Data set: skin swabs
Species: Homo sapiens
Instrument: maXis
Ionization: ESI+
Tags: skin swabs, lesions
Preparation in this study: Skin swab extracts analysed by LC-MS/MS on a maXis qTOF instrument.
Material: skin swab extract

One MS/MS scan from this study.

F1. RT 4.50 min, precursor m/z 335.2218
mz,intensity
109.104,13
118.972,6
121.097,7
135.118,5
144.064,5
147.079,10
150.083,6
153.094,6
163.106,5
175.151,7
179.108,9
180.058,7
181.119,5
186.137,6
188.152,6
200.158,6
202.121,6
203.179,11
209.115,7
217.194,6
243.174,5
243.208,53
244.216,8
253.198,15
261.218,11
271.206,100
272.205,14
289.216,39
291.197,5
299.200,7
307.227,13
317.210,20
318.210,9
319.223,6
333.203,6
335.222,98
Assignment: Ion formula C20H31O4+; adduct and structure open.
Peak formulas, by exact mass: m/z 135.118 C10H15+ | m/z 147.079 C10H11O+ | m/z 179.108 C11H15O2+ | m/z 203.179 C15H23+ | m/z 209.115 C12H17O3+ | m/z 217.194 C16H25+ | m/z 243.174 C17H23O+ loss of C3H8O3 | m/z 243.208 C18H27+ loss of C2H4O4 | m/z 253.198 C19H25+ loss of CH6O4 | m/z 271.206 C19H27O+ loss of CH2O2 + H2O | m/z 289.216 C19H29O2+ loss of CH2O2 | m/z 291.197 C18H27O3+ loss of C2H4O | m/z 299.200 C20H27O2+ loss of 2 H2O | m/z 307.227 C19H31O3+ loss of CO | m/z 317.210 C20H29O3+ loss of H2O | m/z 335.222 C20H31O4+ precursor
